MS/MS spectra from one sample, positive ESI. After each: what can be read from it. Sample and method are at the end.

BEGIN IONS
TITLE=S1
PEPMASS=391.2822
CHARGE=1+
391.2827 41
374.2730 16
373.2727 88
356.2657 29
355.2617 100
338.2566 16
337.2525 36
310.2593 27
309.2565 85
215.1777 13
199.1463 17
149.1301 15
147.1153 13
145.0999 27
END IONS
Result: Main product ions: 373.2727 C24H37O3+, 355.2617 C24H35O2+. [M+H]+ of C24H38O4. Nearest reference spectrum 12-Ketolithocholic acid, CC(CCC(=O)O)C1CCC2C3CCC4CC(O)CCC4(C)C3CC(=O)C12C; the fit is partial, so an isomer is as likely. Class: Lipids and lipid-like molecules > Steroids and steroid derivatives. tR 6.2 min.

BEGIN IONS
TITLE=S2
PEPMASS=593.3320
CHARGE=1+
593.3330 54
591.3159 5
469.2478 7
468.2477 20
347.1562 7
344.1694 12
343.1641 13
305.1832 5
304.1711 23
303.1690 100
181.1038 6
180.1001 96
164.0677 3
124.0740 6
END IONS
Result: Assigned ions: 469.2478 C30H33N2O3+, 347.1562 C18H23N2O5+, 303.1690 C17H23N2O3+, 180.1001 C10H14NO2+, 124.0740 C7H10NO+. C33H45N4O6+; most likely C33H44N4O6 as [M+H]+. No structure assigned. Class: Tetrapyrroles and derivatives. tR 5.8 min.
Candidates for C33H44N4O6 [M+H]+, with the chance of each: Urobilinogen, CCC1=C(C)C(Cc2[nH]c(Cc3[nH]c(CC4NC(=O)C(C)=C4CC)c(C)c3CCC(=O)O)c(CCC(=O)O)c2C)NC1=O: 0.47; CCC1=C(C)C(Cc2[nH]c(Cc3[nH]c(CC4NC(=O)C(CC)=C4C)c(C)c3CCC(=O)O)c(CCC(=O)O)c2C)NC1=O: 0.14; something else: 0.39

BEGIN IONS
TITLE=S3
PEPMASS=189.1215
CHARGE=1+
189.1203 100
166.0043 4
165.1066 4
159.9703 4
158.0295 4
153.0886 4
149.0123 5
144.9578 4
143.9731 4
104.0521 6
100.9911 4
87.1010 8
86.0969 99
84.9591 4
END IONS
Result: C8H17N2O3+; most likely C8H16N2O3 as [M+H]+. No structure assigned. Class: Carboxylic acids and derivatives. tR 1.0 min.

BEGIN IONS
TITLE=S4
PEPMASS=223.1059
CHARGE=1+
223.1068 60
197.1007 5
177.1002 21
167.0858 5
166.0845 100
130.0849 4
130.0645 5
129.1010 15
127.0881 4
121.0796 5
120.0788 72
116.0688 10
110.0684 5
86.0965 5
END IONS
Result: Characteristic ions: 120.0788 phenylalanine immonium. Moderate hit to Glycyl-L-phenylalanine, NCC(=O)NC(Cc1ccccc1)C(=O)O; C11H14N2O3 as [M+H]+. The formula is firmer than the structure. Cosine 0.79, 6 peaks. tR 1.8 min.

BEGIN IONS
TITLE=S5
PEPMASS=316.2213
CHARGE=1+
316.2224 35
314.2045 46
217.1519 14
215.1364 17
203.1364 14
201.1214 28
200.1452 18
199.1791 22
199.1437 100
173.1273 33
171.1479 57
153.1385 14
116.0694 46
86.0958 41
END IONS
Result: Peaks explained: 201.1214 C9H17N2O3+, 199.1437 C10H19N2O2+, 173.1273 C8H17N2O2+, 171.1479 C9H19N2O+, 116.0694 C5H10NO2+, 86.0958 C5H12N+. C15H30N3O4+; most likely C15H29N3O4 as [M+H]+. No structure assigned. tR 2.2 min.

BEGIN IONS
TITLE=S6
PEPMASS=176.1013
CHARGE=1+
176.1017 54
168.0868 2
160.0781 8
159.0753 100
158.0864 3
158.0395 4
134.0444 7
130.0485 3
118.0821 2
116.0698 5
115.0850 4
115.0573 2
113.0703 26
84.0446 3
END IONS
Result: Assigned ions: 159.0753 C6H11N2O3+, 116.0698 C5H10NO2+, 113.0703 C5H9N2O+. Level 3: C6H13N3O3 | [M+H]+ | Citrulline or isomer | NC(=O)NCCCC(N)C(=O)O. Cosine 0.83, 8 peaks. tR 0.3 min.

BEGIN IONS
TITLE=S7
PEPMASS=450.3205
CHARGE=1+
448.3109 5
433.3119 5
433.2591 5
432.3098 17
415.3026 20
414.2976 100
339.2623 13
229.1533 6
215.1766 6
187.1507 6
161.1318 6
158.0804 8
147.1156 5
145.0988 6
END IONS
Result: Fragment formulas: 432.3098 C26H42NO4+, 414.2976 C26H40NO3+, 161.1318 C12H17+, 158.0804 C7H12NO3+. Tentative: Glycoursodeoxycholic acid (C26H43NO5, [M+H]+), CC(CCC(O)=NCC(=O)O)C1CCC2C3C(O)CC4CC(O)CCC4(C)C3CCC12C, or a close isomer. Could also be Glycohyodeoxycholic acid (CC(CCC(=O)NCC(=O)O)C1CCC2C3CC(O)C4CC(O)CCC4(C)C3CCC12C). tR 5.9 min.

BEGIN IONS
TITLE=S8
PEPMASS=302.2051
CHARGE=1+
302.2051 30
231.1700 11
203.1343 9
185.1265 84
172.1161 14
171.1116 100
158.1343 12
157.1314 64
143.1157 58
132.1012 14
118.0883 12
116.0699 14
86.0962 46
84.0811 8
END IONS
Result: Main product ions: 185.1265 C9H17N2O2+, 171.1116 C8H15N2O2+, 157.1314 C8H17N2O+. C14H28N3O4+; most likely C14H27N3O4 as [M+H]+. No structure assigned. tR 2.3 min.
Candidates for C14H27N3O4 [M+H]+, with the chance of each: Ala-Leu-Val, CC(C)CC(NC(=O)C(C)N)C(=O)NC(C(=O)O)C(C)C: 0.17; Ala-Ile-Val, CCC(C)C(NC(=O)C(C)N)C(=O)NC(C(=O)O)C(C)C: 0.09; Ala-Val-Leu, CC(C)CC(NC(=O)C(NC(=O)C(C)N)C(C)C)C(=O)O: 0.03; something else: 0.71

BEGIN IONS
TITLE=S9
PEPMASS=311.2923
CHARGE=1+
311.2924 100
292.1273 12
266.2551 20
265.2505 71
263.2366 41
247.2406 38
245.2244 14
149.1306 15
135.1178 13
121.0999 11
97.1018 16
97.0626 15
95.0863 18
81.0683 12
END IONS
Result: Losses: C2H6O (ethanol) to 265.2505. C20H38O2, [M+H]+: FA 18:1 ethyl ester or an isomer (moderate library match). tR 1.1 min.

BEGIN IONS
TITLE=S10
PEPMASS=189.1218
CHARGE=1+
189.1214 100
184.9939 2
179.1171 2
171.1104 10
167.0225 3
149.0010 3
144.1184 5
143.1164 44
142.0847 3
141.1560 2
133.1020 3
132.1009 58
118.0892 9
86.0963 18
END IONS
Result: Fragments: 171.1104 C8H15N2O2+, 143.1164 C7H15N2O+, 132.1009 C6H14NO2+, 86.0963 C5H12N+. C8H17N2O3+; most likely C8H16N2O3 as [M+H]+. No structure assigned. Class: Carboxylic acids and derivatives. tR 1.6 min.
Candidates for C8H16N2O3 [M+H]+, with the chance of each: Gly-Ile, CCC(C)C(NC(=O)CN)C(=O)O: 0.17; something else: 0.83

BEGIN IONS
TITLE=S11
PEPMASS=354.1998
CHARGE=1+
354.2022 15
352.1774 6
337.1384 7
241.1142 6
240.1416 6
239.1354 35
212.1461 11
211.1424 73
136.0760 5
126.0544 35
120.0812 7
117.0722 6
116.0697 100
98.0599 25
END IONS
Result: Main product ions: 211.1424 C11H19N2O2+, 126.0544 C6H8NO2+, 116.0697 C5H10NO2+. C17H28N3O5+; most likely C17H27N3O5 as [M+H]+. No structure assigned. Class: Carboxylic acids and derivatives. tR 2.9 min.
Candidates for C17H27N3O5 [M+H]+, with the chance of each: CCC(C)C(NC(=O)C1CCCN1C=O)C(=O)N1CCCC1C(=O)O (in silico): 0.12; CC(C)CC(NC(=O)C1CCCN1C=O)C(=O)N1CCCC1C(=O)O (in silico): 0.06; something else: 0.82

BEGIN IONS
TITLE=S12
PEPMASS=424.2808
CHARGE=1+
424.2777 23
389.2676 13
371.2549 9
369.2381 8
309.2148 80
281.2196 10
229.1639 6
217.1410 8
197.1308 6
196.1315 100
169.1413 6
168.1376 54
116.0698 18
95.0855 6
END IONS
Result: Fragment formulas: 309.2148 C17H29N2O3+, 196.1315 C11H18NO2+, 168.1376 C10H18NO+. C22H38N3O5+; most likely C22H37N3O5 as [M+H]+. No structure assigned. tR 4.8 min.

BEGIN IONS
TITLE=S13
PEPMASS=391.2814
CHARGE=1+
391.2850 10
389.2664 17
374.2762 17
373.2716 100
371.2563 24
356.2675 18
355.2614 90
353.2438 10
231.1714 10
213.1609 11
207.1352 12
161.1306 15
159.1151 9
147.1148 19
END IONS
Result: Main product ions: 373.2716 C24H37O3+, 355.2614 C24H35O2+, 213.1609 C16H21+, 207.1352 C13H19O2+, 161.1306 C12H17+, 147.1148 C11H15+. The ion is C24H39O4+. Class: Steroids and steroid derivatives. tR 5.6 min.

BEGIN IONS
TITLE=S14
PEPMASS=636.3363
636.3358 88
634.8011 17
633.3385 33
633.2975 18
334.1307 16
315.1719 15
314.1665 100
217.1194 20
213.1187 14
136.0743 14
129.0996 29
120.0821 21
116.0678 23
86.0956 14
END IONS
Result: No annotation. tR 2.9 min.

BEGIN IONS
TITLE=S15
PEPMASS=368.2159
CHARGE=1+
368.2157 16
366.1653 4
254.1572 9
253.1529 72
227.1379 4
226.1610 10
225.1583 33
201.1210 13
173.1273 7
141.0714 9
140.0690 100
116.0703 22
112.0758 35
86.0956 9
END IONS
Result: Assigned ions: 253.1529 C13H21N2O3+, 225.1583 C12H21N2O2+, 140.0690 C7H10NO2+, 112.0758 C6H10NO+. C18H30N3O5+; most likely C18H29N3O5 as [M+H]+. No structure assigned. Class: Polypeptides. tR 3.0 min.
Candidates for C18H29N3O5 [M+H]+, with the chance of each: CCC(C)C(NC(=O)C1CCCN1C(C)=O)C(=O)N1CCCC1C(=O)O (in silico): 0.09; CC(=O)N1CCCC1C(=O)NC(CC(C)C)C(=O)N1CCCC1C(=O)O (in silico): 0.08; something else: 0.83

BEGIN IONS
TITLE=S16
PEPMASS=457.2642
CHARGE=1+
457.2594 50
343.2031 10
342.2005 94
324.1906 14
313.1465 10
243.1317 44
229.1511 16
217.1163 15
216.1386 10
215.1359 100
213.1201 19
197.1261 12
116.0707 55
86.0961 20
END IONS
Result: Peaks explained: 342.2005 C16H28N3O5+, 243.1317 C11H19N2O4+, 229.1511 C11H21N2O3+, 215.1359 C10H19N2O3+, 116.0707 C5H10NO2+, 86.0961 C5H12N+. C21H37N4O7+; most likely C21H36N4O7 as [M+H]+. No structure assigned. tR 2.8 min.
Candidates for C21H36N4O7 [M+H]+, with the chance of each: CC(C)CC(NC(=O)C(N)CCC(=O)O)C(=O)NC(C(=O)N1CCCC1C(=O)O)C(C)C (in silico): 0.07; CCC(C)C(NC(=O)C(N)CCC(=O)O)C(=O)NC(C(=O)N1CCCC1C(=O)O)C(C)C (in silico): 0.06; something else: 0.87

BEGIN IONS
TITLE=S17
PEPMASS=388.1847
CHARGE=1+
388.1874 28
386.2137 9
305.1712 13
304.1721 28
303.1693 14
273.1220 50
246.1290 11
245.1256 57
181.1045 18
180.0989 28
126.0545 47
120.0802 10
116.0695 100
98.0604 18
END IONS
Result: Fragment formulas: 245.1256 C14H17N2O2+, 116.0695 C5H10NO2+. C20H26N3O5+; most likely C20H25N3O5 as [M+H]+. No structure assigned. tR 3.2 min.
Candidates for C20H25N3O5 [M+H]+, with the chance of each: O=CN1CCCC1C(=O)NC(Cc1ccccc1)C(=O)N1CCCC1C(=O)O (in silico): 0.20; something else: 0.80

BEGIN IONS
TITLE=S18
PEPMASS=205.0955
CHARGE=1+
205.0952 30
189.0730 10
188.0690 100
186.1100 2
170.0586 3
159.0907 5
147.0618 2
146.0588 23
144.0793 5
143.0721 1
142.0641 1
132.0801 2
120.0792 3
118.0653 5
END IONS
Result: Losses: H3N (ammonia) to 188.0690, CH2O2 (formic acid (or H2O + CO)) to 159.0907. Characteristic ions: 159.0907 tryptophan immonium. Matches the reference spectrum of Tryptophan. Formula C11H12N2O2, ion [M+H]+, structure c1cccc2[nH]cc(CC(N)C(=O)O)c12. Ambiguous: O=C(O)CNCc1c[nH]c2ccccc12 fits too. (Indoles and derivatives). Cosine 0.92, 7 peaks. tR 1.9 min.

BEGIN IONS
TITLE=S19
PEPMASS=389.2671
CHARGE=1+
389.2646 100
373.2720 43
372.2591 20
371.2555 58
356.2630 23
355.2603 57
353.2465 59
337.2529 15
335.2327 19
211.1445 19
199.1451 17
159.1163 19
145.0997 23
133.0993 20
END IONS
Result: Fragment formulas: 371.2555 C24H35O3+, 353.2465 C24H33O2+, 145.0997 C11H13+, 133.0993 C10H13+. The ion is C24H37O4+. Class: Steroids and steroid derivatives. May be an in-source fragment. tR 4.9 min.

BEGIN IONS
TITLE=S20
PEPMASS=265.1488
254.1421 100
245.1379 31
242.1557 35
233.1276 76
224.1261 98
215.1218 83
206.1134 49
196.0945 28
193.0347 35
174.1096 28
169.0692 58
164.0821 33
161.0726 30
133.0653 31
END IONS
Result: Not annotated. tR 4.9 min.

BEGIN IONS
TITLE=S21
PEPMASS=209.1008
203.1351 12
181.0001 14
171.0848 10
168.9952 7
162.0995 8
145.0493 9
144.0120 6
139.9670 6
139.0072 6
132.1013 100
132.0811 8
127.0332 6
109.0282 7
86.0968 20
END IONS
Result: No annotation. tR 0.6 min.

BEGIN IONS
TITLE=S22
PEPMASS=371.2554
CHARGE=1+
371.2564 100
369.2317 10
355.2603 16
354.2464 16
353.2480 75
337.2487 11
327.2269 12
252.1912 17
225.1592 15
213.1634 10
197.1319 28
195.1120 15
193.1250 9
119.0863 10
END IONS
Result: Fragments: 353.2480 C24H33O2+, 327.2269 C22H31O2+, 197.1319 C15H17+, 119.0863 C9H11+. The ion is C24H35O3+. tR 4.2 min.

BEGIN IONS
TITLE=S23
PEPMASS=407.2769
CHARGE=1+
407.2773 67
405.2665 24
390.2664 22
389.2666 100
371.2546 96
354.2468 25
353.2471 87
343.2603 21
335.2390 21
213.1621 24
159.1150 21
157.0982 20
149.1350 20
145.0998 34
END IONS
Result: The ion is C24H39O5+. Class: Steroids and steroid derivatives. tR 5.4 min.

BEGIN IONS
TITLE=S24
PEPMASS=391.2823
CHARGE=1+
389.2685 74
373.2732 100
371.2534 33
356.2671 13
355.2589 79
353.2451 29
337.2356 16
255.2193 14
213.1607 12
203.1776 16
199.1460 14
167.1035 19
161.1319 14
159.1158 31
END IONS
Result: Fragment formulas: 373.2732 C24H37O3+, 355.2589 C24H35O2+, 337.2356 C20H33O4+, 159.1158 C12H15+. Best ion formula, uncertain: C24H39O4+. Class: Steroids and steroid derivatives. tR 5.0 min.

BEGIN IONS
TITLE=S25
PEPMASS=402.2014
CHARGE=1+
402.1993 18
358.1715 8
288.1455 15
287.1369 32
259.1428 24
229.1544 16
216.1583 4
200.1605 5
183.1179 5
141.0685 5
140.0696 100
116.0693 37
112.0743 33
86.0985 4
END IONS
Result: Fragment formulas: 287.1369 C16H19N2O3+, 259.1428 C15H19N2O2+, 229.1544 C11H21N2O3+, 140.0696 C7H10NO2+, 116.0693 C5H10NO2+, 112.0743 C6H10NO+. C21H28N3O5+; most likely C21H27N3O5 as [M+H]+. No structure assigned. Class: Polypeptides. tR 3.4 min.
Candidates for C21H27N3O5 [M+H]+, with the chance of each: CC(=O)N1CCCC1C(=O)NC(Cc1ccccc1)C(=O)N1CCCC1C(=O)O (in silico): 0.23; something else: 0.77

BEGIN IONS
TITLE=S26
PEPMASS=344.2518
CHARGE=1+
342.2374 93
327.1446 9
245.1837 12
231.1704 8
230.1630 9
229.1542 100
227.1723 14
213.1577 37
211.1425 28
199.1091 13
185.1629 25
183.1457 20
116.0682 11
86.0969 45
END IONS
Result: Assigned ions: 229.1542 C11H21N2O3+, 213.1577 C11H21N2O2+, 86.0969 C5H12N+. C17H34N3O4+; most likely C17H33N3O4 as [M+H]+. No structure assigned. tR 2.7 min.

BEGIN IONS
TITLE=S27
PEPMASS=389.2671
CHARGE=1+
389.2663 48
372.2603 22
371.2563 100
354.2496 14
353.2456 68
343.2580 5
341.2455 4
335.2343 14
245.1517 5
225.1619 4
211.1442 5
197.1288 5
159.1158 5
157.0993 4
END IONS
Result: Fragment formulas: 371.2563 C24H35O3+, 353.2456 C24H33O2+, 343.2580 C23H35O2+, 335.2343 C24H31O+, 245.1517 C16H21O2+, 159.1158 C12H15+. The ion is C24H37O4+. Class: Steroids and steroid derivatives. tR 4.2 min.

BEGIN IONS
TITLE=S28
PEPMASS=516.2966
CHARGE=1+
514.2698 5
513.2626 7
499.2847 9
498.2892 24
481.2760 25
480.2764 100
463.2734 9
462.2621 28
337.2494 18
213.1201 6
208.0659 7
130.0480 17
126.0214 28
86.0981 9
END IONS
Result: Main product ions: 498.2892 C26H44NO6S+, 480.2764 C26H42NO5S+, 462.2621 C26H40NO4S+, 337.2494 C24H33O+, 126.0214 C2H8NO3S+. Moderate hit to taurohyocholic acid, CC(CCC(=O)NCCS(=O)(=O)O)C1CCC2C3C(O)C(O)C4CC(O)CCC4(C)C3CCC12C; C26H45NO7S as [M+H]+. The formula is firmer than the structure. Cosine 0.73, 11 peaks. tR 4.0 min.

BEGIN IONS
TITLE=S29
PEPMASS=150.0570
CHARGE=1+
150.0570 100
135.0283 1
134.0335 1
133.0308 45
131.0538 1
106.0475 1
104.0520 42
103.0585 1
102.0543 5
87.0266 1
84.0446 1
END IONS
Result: Assigned ions: 133.0308 C5H9O2S+, 104.0520 C4H10NS+, 102.0543 C4H8NO2+. Methionine, CSCCC(N)C(=O)O; C5H11NO2S, [M+H]+. No standard was run. Class: Carboxylic acids and derivatives. tR 0.4 min.
Candidates for C5H11NO2S [M+H]+, with the chance of each: Methionine, CSCCC(N)C(=O)O: 0.91; something else: 0.09

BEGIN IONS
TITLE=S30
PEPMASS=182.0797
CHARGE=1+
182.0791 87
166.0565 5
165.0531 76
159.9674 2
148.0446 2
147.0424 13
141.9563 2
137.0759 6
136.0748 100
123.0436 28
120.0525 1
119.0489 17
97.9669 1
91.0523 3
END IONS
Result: The precursor loses H3N (ammonia) to 165.0531, CH2O2 (formic acid (or H2O + CO)) to 136.0748. Diagnostic: 136.0748 tyrosine immonium. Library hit: Tyrosine; C9H11NO3; [M+H]+; Oc1ccc(CC(N)C(=O)O)cc1. Class: Organic acids and derivatives > Carboxylic acids and derivatives. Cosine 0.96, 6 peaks. tR 0.4 min.

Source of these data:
Organism: Mus musculus
Mass spectrometer: maXis
Study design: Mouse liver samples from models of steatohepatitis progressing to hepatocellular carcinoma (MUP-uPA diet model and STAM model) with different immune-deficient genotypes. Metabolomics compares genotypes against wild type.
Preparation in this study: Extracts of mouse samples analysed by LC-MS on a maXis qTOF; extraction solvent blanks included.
Genotype: wild type
Model: MUP-uPA
Dataset: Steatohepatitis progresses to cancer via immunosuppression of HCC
